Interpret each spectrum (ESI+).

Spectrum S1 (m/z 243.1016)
79.054|121 [C6H7+] 81.070|58 [C6H9+] 95.086|53 [C7H11+] 105.070|87 [C8H9+] 123.080|161 [C8H11O+] 133.065|70 [C9H9O+] 143.085|120 [C11H11+] 145.065|81 [C10H9O+ (loss of C5H6O2)] 147.080|133 [C10H11O+ (loss of C5H4O2)] 151.075|63 [C9H11O2+ (loss of C6H4O)] 151.112|113 155.085|113 [C12H11+ (loss of C3H4O3)] 159.081|89 [C11H11O+ (loss of C4H4O2)] 169.101|110 [C13H13+ (loss of C2H2O3)] 171.081|135 [C12H11O+ (loss of C3H4O2)] 173.096|153 [C12H13O+ (loss of C3H2O2)] 183.081|176 [C13H11O+ (loss of C2H4O2)] 183.101|344 187.112|132 [C13H15O+ (loss of C2O2)] 189.091|50 [C12H13O2+ (loss of C3H2O)] 197.096|187 [C14H13O+ (loss of CH2O2)] 197.133|61 199.075|102 [C13H11O2+ (loss of C2H4O)] 201.091|208 [C13H13O2+ (loss of C2H2O)] 215.107|672 [C14H15O2+ (loss of CO)] 225.091|164 [C15H13O2+ (loss of H2O)] 233.117|83 243.101|1000 [C15H15O3+ precursor]
-> Composition C15H15O3+; not identified further. Estimated probability 1.00. RT 500 s.

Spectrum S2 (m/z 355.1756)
143.086|287 [C11H11+] 157.101|313 [C12H13+] 171.081|355 [C12H11O+] 171.117|265 [C13H15+] 185.096|630 [C13H13O+] 189.091|304 [C12H13O2+] 199.075|281 199.112|356 203.107|518 [C13H15O2+] 213.091|782 213.127|621 [C15H17O+] 217.123|406 [C14H17O2+] 223.113|277 [C16H15O+] 231.102|847 231.138|386 [C15H19O2+] 241.086|453 [C15H13O3+] 241.122|843 [C16H17O2+] 245.117|1000 [C15H17O3+] 259.097|517 [C15H15O4+ (loss of C3H12O3)] 259.133|829 [C16H19O3+ (loss of C2H8O4)] 263.128|350 [C15H19O4+ (loss of C3H8O3)] 273.112|660 [C16H17O4+ (loss of C2H10O3)] 273.148|385 [C17H21O3+ (loss of CH6O4)] 277.144|263 [C16H21O4+ (loss of C2H6O3)] 291.123|414 [C16H19O5+ (loss of C2H8O2)] 291.159|701 [C17H23O4+ (loss of CH2O2 + H2O)] 305.138|500 [C17H21O5+ (loss of CH6O2)] 305.175|359
-> Composition C18H27O7+; not identified further. This ion alone may not settle the call. Estimated probability 0.96. RT 509 s.

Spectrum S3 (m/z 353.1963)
145.101|126 155.085|108 [C12H11+] 159.081|126 [C11H11O+] 159.117|105 [C12H15+] 169.101|214 [C13H13+] 173.096|291 [C12H13O+] 183.117|139 [C14H15+] 187.112|370 [C13H15O+] 197.096|244 201.091|203 201.127|199 [C14H17O+] 211.112|337 215.107|579 219.138|115 [C14H19O2+] 229.122|613 233.117|112 [C14H17O3+] 239.107|335 [C16H15O2+] 243.101|165 243.138|151 [C16H19O2+] 247.133|456 [C15H19O3+] 257.117|563 [C16H17O3+ (loss of C3H12O3)] 261.148|495 [C16H21O3+ (loss of C3H8O3)] 271.133|159 [C17H19O3+ (loss of C2H10O3)] 275.128|114 [C16H19O4+ (loss of C3H10O2)] 289.143|1000 [C17H21O4+ (loss of C2H8O2)] 303.159|143 [C18H23O4+ (loss of CH6O2)] 307.154|139 [C17H23O5+ (loss of C2H6O)] 321.170|208 [C18H25O5+ (loss of CH4O)]
-> C19H29O6+; most likely C19H28O6 as [M+H]+. No structure assigned. Estimated probability 0.92. RT 493 s.

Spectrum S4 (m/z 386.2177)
129.070|107 [C10H9+] 157.101|139 [C12H13+] 167.085|281 [C13H11+] 181.101|246 [C14H13+] 185.096|365 [C13H13O+] 199.112|377 [C14H15O+] 209.096|237 [C15H13O+] 213.091|275 217.122|213 227.107|918 231.138|178 241.122|279 [C16H17O2+] 245.117|506 255.101|511 [C16H15O3+] 259.133|881 [C16H19O3+] 263.130|116 269.118|132 [C17H17O3+] 273.112|496 [C16H17O4+] 277.143|338 [C16H21O4+] 287.128|1000 [C17H19O4+ (loss of C2H13NO3)] 291.158|223 [C17H23O4+ (loss of C2H9NO3)] 301.143|117 [C18H21O4+ (loss of CH11NO3)] 305.138|996 [C17H21O5+ (loss of C2H11NO2)] 309.169|155 [C17H25O5+ (loss of C2H7NO2)] 319.154|781 [C18H23O5+ (loss of CH9NO2)] 337.165|548 [C18H25O6+ (loss of CH7NO)] 351.181|207 [C19H27O6+ (loss of H2O + NH3)] 369.191|122 [C19H29O7+ (loss of NH3)]
-> C19H32NO7+; most likely C19H28O7 as [M+NH4]+. No structure assigned. Estimated probability 1.00. RT 506 s.

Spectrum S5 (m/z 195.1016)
79.054|128 [C6H7+] 91.054|71 [C7H7+] 93.070|265 [C7H9+] 95.049|58 [C6H7O+] 95.086|49 [C7H11+] 107.049|84 [C7H7O+ (loss of C4H8O2)] 107.086|365 [C8H11+ (loss of C3H4O3)] 109.065|51 [C7H9O+ (loss of C4H6O2)] 117.070|172 [C9H9+ (loss of C2H6O3)] 119.086|62 [C9H11+ (loss of C2H4O3)] 121.065|500 [C8H9O+ (loss of C3H6O2)] 121.101|332 [C9H13+ (loss of C2H2O3)] 123.063|51 135.044|59 [C8H7O2+ (loss of C3H8O)] 135.080|1000 [C9H11O+ (loss of C2H4O2)] 135.117|221 136.048|54 137.096|94 [C9H13O+ (loss of C2H2O2)] 139.075|52 [C8H11O2+ (loss of C3H4O)] 149.096|158 [C10H13O+ (loss of CH2O2)] 153.091|124 [C9H13O2+ (loss of C2H2O)] 163.075|286 [C10H11O2+ (loss of CH4O)] 163.112|97 167.085|60 167.107|61 [C10H15O2+ (loss of CO)] 177.091|84 [C11H13O2+ (loss of H2O)] 177.127|131 195.102|617 [C11H15O3+ precursor]
-> Composition C11H15O3+; not identified further. Estimated probability 1.00. RT 498 s.

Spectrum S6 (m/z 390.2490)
147.080|56 [C10H11O+] 169.101|50 [C13H13+] 171.117|100 [C13H15+] 175.075|84 [C11H11O2+] 179.107|80 [C11H15O2+] 181.101|87 [C14H13+] 185.096|54 [C13H13O+] 185.132|54 [C14H17+] 195.117|145 [C15H15+] 197.096|47 [C14H13O+] 199.112|162 [C14H15O+] 207.101|115 [C12H15O3+] 213.127|483 [C15H17O+] 217.122|104 223.112|233 231.103|46 231.138|211 239.128|65 241.122|752 245.153|188 [C16H21O2+] 249.148|69 255.138|59 259.133|1000 [C16H19O3+] 263.164|53 [C16H23O3+] 273.148|491 [C17H21O3+] 291.159|817 [C17H23O4+ (loss of C2H13NO3)] 305.174|477 [C18H25O4+ (loss of CH11NO3)] 323.185|222 [C18H27O5+ (loss of CH9NO2)]
-> C19H36NO7+; most likely C19H32O7 as [M+NH4]+. No structure assigned. Estimated probability 0.97. RT 503 s.

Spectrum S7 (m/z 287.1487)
79.054|26 91.054|33 93.070|64 [C7H9+] 107.049|27 107.085|92 [C8H11+] 117.070|116 [C9H9+] 119.085|30 121.065|301 [C8H9O+] 135.080|676 [C9H11O+] 145.065|78 [C10H9O+] 147.080|59 [C10H11O+] 149.060|29 153.091|32 163.075|956 173.060|47 [C11H9O2+] 177.091|119 [C11H13O2+] 181.086|33 191.070|185 [C11H11O3+ (loss of C3H12O3)] 195.101|713 [C11H15O3+ (loss of C3H8O3)] 196.105|24 205.086|32 211.133|24 223.097|1000 [C12H15O4+ (loss of C2H8O2)] 227.127|34 255.122|28 273.133|34
-> C14H23O6+; most likely C14H22O6 as [M+H]+. No structure assigned. Estimated probability 0.99. RT 490 s.

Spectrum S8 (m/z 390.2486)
119.085|62 [C9H11+] 143.086|80 [C11H11+] 157.101|67 [C12H13+] 161.096|69 [C11H13O+] 185.096|213 [C13H13O+] 189.091|87 [C12H13O2+] 199.112|225 [C14H15O+] 203.106|142 [C13H15O2+] 217.088|72 217.123|187 227.107|452 231.102|187 231.138|125 245.117|608 249.112|118 249.148|83 259.097|127 259.133|433 [C16H19O3+] 263.128|192 277.108|88 277.143|1000 [C16H21O4+] 291.123|202 291.158|499 [C17H23O4+ (loss of C2H13NO3)] 295.153|87 [C16H23O5+ (loss of C3H13NO2)] 309.133|187 309.170|263 [C17H25O5+ (loss of C2H11NO2)] 323.148|202 341.161|72
-> C19H36NO7+; most likely C19H32O7 as [M+NH4]+. No structure assigned. Estimated probability 0.95. RT 482 s.

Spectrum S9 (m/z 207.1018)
91.054|157 [C7H7+] 93.070|38 105.070|399 [C8H9+] 107.086|54 [C8H11+] 109.065|32 117.070|36 119.086|751 [C9H11+ (loss of C3H4O3)] 123.080|53 [C8H11O+ (loss of C4H4O2)] 129.070|73 [C10H9+ (loss of C2H6O3)] 133.065|227 [C9H9O+ (loss of C3H6O2)] 133.101|106 [C10H13+ (loss of C2H2O3)] 137.096|44 [C9H13O+ (loss of C3H2O2)] 147.080|1000 [C10H11O+ (loss of C2H4O2)] 147.117|101 149.096|59 [C10H13O+ (loss of C2H2O2)] 151.076|31 151.112|54 [C10H15O+ (loss of C2O2)] 161.096|74 [C11H13O+ (loss of CH2O2)] 161.133|39 165.091|83 [C10H13O2+ (loss of C2H2O)] 165.127|52 175.075|237 [C11H11O2+ (loss of CH4O)] 175.111|54 179.107|151 [C11H15O2+ (loss of CO)] 189.091|236 [C12H13O2+ (loss of H2O)] 189.127|64 193.086|62 [C11H13O3+ (loss of CH2)] 207.102|510 [C12H15O3+ precursor]
-> Composition C12H15O3+; not identified further. Estimated probability 1.00. RT 511 s.

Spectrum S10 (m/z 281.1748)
105.070|270 [C8H9+] 119.086|253 [C9H11+] 133.065|238 [C9H9O+] 133.101|343 [C10H13+] 143.086|198 [C11H11+] 145.101|187 147.081|235 [C10H11O+] 147.117|289 [C11H15+] 149.096|255 [C10H13O+] 151.076|405 [C9H11O2+] 157.101|281 161.096|261 [C11H13O+] 171.117|521 [C13H15+] 175.112|379 [C12H15O+] 185.132|216 [C14H17+ (loss of C2H8O4)] 189.091|400 189.127|614 [C13H17O+ (loss of C3H8O3)] 193.086|187 [C11H13O3+ (loss of C5H12O)] 199.112|263 [C14H15O+ (loss of C2H10O3)] 203.107|200 [C13H15O2+ (loss of C3H10O2)] 207.138|210 [C13H19O2+ (loss of C3H6O2)] 217.123|1000 [C14H17O2+ (loss of C2H8O2)] 221.117|300 [C13H17O3+ (loss of C3H8O)] 231.138|226 [C15H19O2+ (loss of CH6O2)] 249.112|203 249.149|510 [C15H21O3+ (loss of CH4O)] 263.164|333 [C16H23O3+ (loss of H2O)] 281.175|441 [C16H25O4+ precursor]
-> Composition C16H25O4+; not identified further. Estimated probability 1.00. RT 505 s.

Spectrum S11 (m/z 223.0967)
79.054|40 [C6H7+] 81.070|33 [C6H9+] 91.054|49 [C7H7+] 93.070|106 [C7H9+] 97.065|53 105.070|37 [C8H9+] 107.085|192 [C8H11+] 109.065|35 117.070|108 [C9H9+] 119.086|38 [C9H11+] 121.065|348 [C8H9O+] 121.101|30 [C9H13+] 135.080|795 [C9H11O+ (loss of C3H4O3)] 135.117|78 [C10H15+ (loss of C2O4)] 145.065|69 [C10H9O+ (loss of C2H6O3)] 145.101|190 147.080|21 [C10H11O+ (loss of C2H4O3)] 149.060|97 [C9H9O2+ (loss of C3H6O2)] 149.096|61 [C10H13O+ (loss of C2H2O3)] 163.075|516 [C10H11O2+ (loss of C2H4O2)] 163.112|368 177.091|55 [C11H13O2+ (loss of CH2O2)] 181.086|20 [C10H13O3+ (loss of C2H2O)] 191.071|140 191.107|1000 195.101|250 [C11H15O3+ (loss of CO)] 205.122|26 223.097|245 [C12H15O4+ precursor]
-> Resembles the [M+H]+ spectrum of 2-Methyl-3-methoxy-4-phenylbutyric acid (COC(Cc1ccccc1)C(C)C(=O)O, m/z 209.1172); the precursor differs by +O -H2. Ion C12H15O4+, neutral C12H14O4. Treat the relationship as a lead only. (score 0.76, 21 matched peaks) May be an in-source fragment of S7. RT 491 s.

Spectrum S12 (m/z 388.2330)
173.096|187 [C12H13O+] 187.112|190 [C13H15O+] 197.096|141 [C14H13O+] 201.091|217 [C13H13O2+] 201.127|119 [C14H17O+] 203.107|143 [C13H15O2+] 211.112|141 [C15H15O+] 215.107|392 229.122|250 233.116|205 243.102|472 243.138|175 [C16H19O2+] 247.132|282 257.117|249 [C16H17O3+] 261.111|235 261.149|192 [C16H21O3+] 271.133|205 [C17H19O3+] 271.166|132 275.128|1000 [C16H19O4+] 275.163|133 289.143|281 [C17H21O4+ (loss of C2H13NO3)] 293.138|746 [C16H21O5+ (loss of C3H13NO2)] 293.174|151 [C17H25O4+ (loss of C2H9NO3)] 303.158|213 [C18H23O4+ (loss of CH11NO3)] 307.153|546 [C17H23O5+ (loss of C2H11NO2)] 321.169|295 [C18H25O5+ (loss of CH9NO2)] 325.164|364 [C17H25O6+ (loss of C2H9NO)] 339.180|131 [C18H27O6+ (loss of CH7NO)]
-> C19H34NO7+; most likely C19H30O7 as [M+NH4]+. No structure assigned. Estimated probability 0.98. RT 500 s.

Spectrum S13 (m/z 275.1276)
105.070|86 [C8H9+] 129.070|84 [C10H9+] 131.086|108 [C10H11+] 141.070|107 [C11H9+] 143.086|97 [C11H11+] 145.101|199 155.085|351 [C12H11+] 159.080|262 [C11H11O+] 159.117|130 [C12H15+] 169.101|210 [C13H13+] 171.080|141 [C12H11O+] 173.096|816 [C12H13O+] 183.080|344 [C13H11O+ (loss of C3H8O3)] 187.112|398 [C13H15O+ (loss of C3H4O3)] 197.096|387 [C14H13O+ (loss of C2H6O3)] 201.091|562 [C13H13O2+ (loss of C3H6O2)] 201.127|85 [C14H17O+ (loss of C2H2O3)] 215.107|906 [C14H15O2+ (loss of C2H4O2)] 215.143|101 225.091|230 [C15H13O2+ (loss of CH6O2)] 229.122|87 [C15H17O2+ (loss of CH2O2)] 233.117|118 [C14H17O3+ (loss of C2H2O)] 243.102|903 [C15H15O3+ (loss of CH4O)] 243.137|102 247.133|407 [C15H19O3+ (loss of CO)] 257.117|106 [C16H17O3+ (loss of H2O)] 257.154|97 275.128|1000 [C16H19O4+ precursor]
-> Composition C16H19O4+; not identified further. Estimated probability 1.00. May be an in-source fragment of S12. RT 501 s.

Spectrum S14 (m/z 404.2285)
137.060|228 [C8H9O2+] 145.101|124 171.080|217 [C12H11O+] 185.096|257 [C13H13O+] 189.091|127 [C12H13O2+] 199.075|234 [C13H11O2+] 203.107|225 [C13H15O2+] 213.091|477 [C14H13O2+] 215.107|161 [C14H15O2+] 217.122|225 [C14H17O2+] 231.102|621 241.086|554 243.101|281 245.117|892 249.111|188 259.097|441 263.127|340 273.112|1000 [C16H17O4+] 275.128|398 [C16H19O4+] 277.143|298 [C16H21O4+] 291.123|625 [C16H19O5+] 295.153|136 305.138|972 [C17H21O5+ (loss of C2H13NO3)] 307.153|243 [C17H23O5+ (loss of C2H11NO3)] 323.149|791 [C17H23O6+ (loss of C2H11NO2)] 337.164|304 [C18H25O6+ (loss of CH9NO2)] 355.176|292 [C18H27O7+ (loss of CH7NO)] 369.192|408 [C19H29O7+ (loss of H2O + NH3)]
-> C19H34NO8+; most likely C19H30O8 as [M+NH4]+. No structure assigned. Estimated probability 0.97. RT 506 s.

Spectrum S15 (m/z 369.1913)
157.101|92 [C12H13+] 171.117|123 [C13H15+] 181.101|248 [C14H13+] 185.096|156 [C13H13O+] 195.117|145 [C15H15+] 199.112|295 [C14H15O+] 213.127|183 215.107|95 217.122|136 [C14H17O2+] 223.112|311 [C16H15O+] 227.107|314 231.138|98 [C15H19O2+] 241.122|479 [C16H17O2+] 245.117|199 251.106|106 [C17H15O2+] 255.138|115 [C17H19O2+] 259.133|411 [C16H19O3+] 269.117|371 [C17H17O3+] 273.148|196 [C17H21O3+ (loss of C2H8O4)] 277.143|123 [C16H21O4+ (loss of C3H8O3)] 287.128|368 [C17H19O4+ (loss of C2H10O3)] 291.158|151 [C17H23O4+ (loss of C2H6O3)] 293.138|215 [C16H21O5+ (loss of C3H8O2)] 301.143|264 [C18H21O4+ (loss of CH8O3)] 305.138|197 [C17H21O5+ (loss of C2H8O2)] 319.154|1000 [C18H23O5+ (loss of CH6O2)] 337.164|583 [C18H25O6+ (loss of CH4O)] 351.181|119 [C19H27O6+ (loss of H2O)]
-> Composition C19H29O7+; not identified further. Estimated probability 1.00. Co-elutes with S14, which gives this ion as a fragment: possibly formed in the source. RT 503 s.

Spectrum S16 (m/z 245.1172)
105.070|24 [C8H9+] 117.070|23 [C9H9+] 129.070|58 [C10H9+] 143.086|76 [C11H11+] 145.101|43 147.117|25 [C11H15+ (loss of C4H2O3)] 155.086|41 [C12H11+ (loss of C3H6O3)] 157.101|178 [C12H13+ (loss of C3H4O3)] 161.096|19 [C11H13O+ (loss of C4H4O2)] 167.085|25 [C13H11+ (loss of C2H6O3)] 171.081|45 [C12H11O+ (loss of C3H6O2)] 171.117|145 [C13H15+ (loss of C2H2O3)] 173.096|136 [C12H13O+ (loss of C3H4O2)] 175.112|48 [C12H15O+ (loss of C3H2O2)] 181.101|56 [C14H13+ (loss of CH2O2 + H2O)] 183.080|20 [C13H11O+ (loss of C2H6O2)] 185.096|140 [C13H13O+ (loss of C2H4O2)] 189.091|23 [C12H13O2+ (loss of C3H4O)] 189.128|27 [C13H17O+ (loss of C2O2)] 199.075|22 [C13H11O2+ (loss of C2H6O)] 199.112|408 [C14H15O+ (loss of CH2O2)] 201.091|28 [C13H13O2+ (loss of C2H4O)] 203.107|114 [C13H15O2+ (loss of C2H2O)] 209.096|19 [C15H13O+ (loss of 2 H2O)] 217.087|23 217.123|453 [C14H17O2+ (loss of CO)] 227.107|147 [C15H15O2+ (loss of H2O)] 245.117|1000 [C15H17O3+ precursor]
-> Composition C15H17O3+; not identified further. Class: Prenol lipids. Estimated probability 1.00. RT 481 s.

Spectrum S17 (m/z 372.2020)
119.086|61 [C9H11+] 129.070|63 [C10H9+] 143.085|105 [C11H11+] 161.096|223 [C11H13O+] 171.080|373 [C12H11O+] 179.107|62 [C11H15O2+] 185.096|224 [C13H13O+] 189.091|332 [C12H13O2+] 193.122|174 [C12H17O2+] 199.075|220 [C13H11O2+] 203.107|291 [C13H15O2+] 213.091|570 217.086|94 217.122|100 221.117|209 [C13H17O3+] 231.102|406 241.086|440 [C15H13O3+] 245.117|667 [C15H17O3+] 249.112|60 253.143|149 [C14H21O4+] 259.096|302 [C15H15O4+] 263.128|407 [C15H19O4+] 273.112|1000 [C16H17O4+ (loss of C2H13NO3)] 277.143|102 [C16H21O4+ (loss of C2H9NO3)] 291.122|576 [C16H19O5+ (loss of C2H11NO2)] 305.138|441 [C17H21O5+ (loss of CH9NO2)] 323.149|220 [C17H23O6+ (loss of CH7NO)] 337.164|238 [C18H25O6+ (loss of H2O + NH3)]
-> C18H30NO7+; most likely C18H26O7 as [M+NH4]+. No structure assigned. Estimated probability 1.00. RT 487 s.

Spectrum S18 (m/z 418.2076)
91.054|93 [C7H7+] 99.044|128 [C5H7O2+] 105.070|214 [C8H9+] 119.049|387 [C8H7O+] 123.080|34 133.065|1000 [C9H9O+] 151.075|62 [C9H11O2+] 157.101|26 161.060|440 [C10H9O2+] 165.091|152 [C10H13O2+] 193.086|797 [C11H13O3+] 199.112|28 213.128|42 [C15H17O+] 223.114|35 225.112|127 [C12H17O4+] 241.123|66 [C16H17O2+] 259.133|60 [C16H19O3+] 269.117|50 [C17H17O3+] 273.149|57 [C17H21O3+] 287.128|38 301.144|57 [C18H21O4+] 305.140|28 319.154|73 [C18H23O5+ (loss of CH9NO4)] 333.170|86 337.162|39 351.180|88 355.177|37 383.214|35
-> Composition C19H32NO9+; not identified further. Estimated probability 0.98. RT 510 s.

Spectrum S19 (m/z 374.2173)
117.070|35 131.085|26 145.101|67 147.080|67 [C10H11O+] 155.085|62 [C12H11+] 159.117|26 169.101|84 [C13H13+] 173.096|166 [C12H13O+] 187.112|221 [C13H15O+] 189.091|55 [C12H13O2+] 197.096|66 [C14H13O+] 201.091|76 [C13H13O2+] 205.122|125 [C13H17O2+] 215.107|565 219.138|116 229.122|251 [C15H17O2+] 233.117|72 243.102|202 [C15H15O3+] 247.133|1000 [C15H19O3+] 257.117|46 [C16H17O3+] 261.112|144 [C15H17O4+] 275.128|321 [C16H19O4+ (loss of C2H13NO3)] 279.159|96 [C16H23O4+ (loss of C2H9NO3)] 293.138|179 [C16H21O5+ (loss of C2H11NO2)] 307.154|53 [C17H23O5+ (loss of CH9NO2)] 307.190|24 311.148|230 [C16H23O6+ (loss of C2H9NO)] 325.164|100 [C17H25O6+ (loss of CH7NO)]
-> C18H32NO7+; most likely C18H28O7 as [M+NH4]+. No structure assigned. Estimated probability 0.97. RT 483 s.

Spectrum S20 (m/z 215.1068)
79.054|29 [C6H7+] 83.049|47 [C5H7O+] 91.054|32 [C7H7+] 105.070|75 [C8H9+] 107.049|21 [C7H7O+] 115.054|28 [C9H7+] 117.070|413 [C9H9+ (loss of C5H6O2)] 129.070|75 [C10H9+ (loss of C4H6O2)] 131.086|88 [C10H11+ (loss of C4H4O2)] 133.065|44 [C9H9O+ (loss of C5H6O)] 141.070|93 [C11H9+ (loss of C3H6O2)] 143.085|68 [C11H11+ (loss of C3H4O2)] 145.065|54 [C10H9O+ (loss of C4H6O)] 145.101|125 153.070|19 [C12H9+ (loss of C2H6O2)] 154.078|38 155.086|219 [C12H11+ (loss of C2H4O2)] 159.081|58 [C11H11O+ (loss of C3H4O)] 159.117|60 [C12H15+ (loss of C2O2)] 169.101|292 [C13H13+ (loss of CH2O2)] 171.081|85 [C12H11O+ (loss of C2H4O)] 171.117|34 [C13H15+ (loss of CO2)] 173.096|226 [C12H13O+ (loss of C2H2O)] 179.085|24 [C14H11+ (loss of 2 H2O)] 187.076|33 187.112|465 [C13H15O+ (loss of CO)] 197.096|113 [C14H13O+ (loss of H2O)] 215.107|1000 [C14H15O2+ precursor]
-> Composition C14H15O2+; not identified further. Estimated probability 1.00. RT 489 s.

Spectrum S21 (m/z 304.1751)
107.085|23 117.070|35 121.065|75 [C8H9O+] 135.080|213 [C9H11O+] 145.065|33 163.075|379 [C10H11O2+] 173.060|25 177.091|118 [C11H13O2+] 191.070|135 [C11H11O3+] 195.101|307 [C11H15O3+] 205.086|27 211.133|47 [C12H19O3+ (loss of C2H7NO3)] 223.097|1000 [C12H15O4+ (loss of C2H11NO2)] 255.122|83 [C13H19O5+ (loss of CH7NO)] 273.133|56 [C13H21O6+ (loss of CH5N)] 287.149|34
-> C14H26NO6+; most likely C14H22O6 as [M+NH4]+. No structure assigned. Estimated probability 1.00. RT 491 s.

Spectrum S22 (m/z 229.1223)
97.065|39 133.101|24 141.070|80 [C11H9+ (loss of C4H8O2)] 151.112|38 153.070|35 154.078|58 155.086|1000 [C12H11+ (loss of C3H6O2)] 169.101|707 [C13H13+ (loss of C2H4O2)] 179.107|26 183.117|25 187.112|35 197.096|196 [C14H13O+ (loss of CH4O)] 201.128|25 211.114|24 211.132|25 229.122|636 [C15H17O2+ precursor]
-> Composition C15H17O2+; not identified further. Estimated probability 1.00. RT 490 s.

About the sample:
Source given for the study: environmental samples
Instrument: Q Exactive
Method: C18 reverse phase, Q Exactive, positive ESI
Extract: solid phase extraction (PPL), methanol
Material: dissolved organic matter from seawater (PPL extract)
Study: Lab ETNP 2017 and 2018
Tags: DOM, marine metabolomes
MassIVE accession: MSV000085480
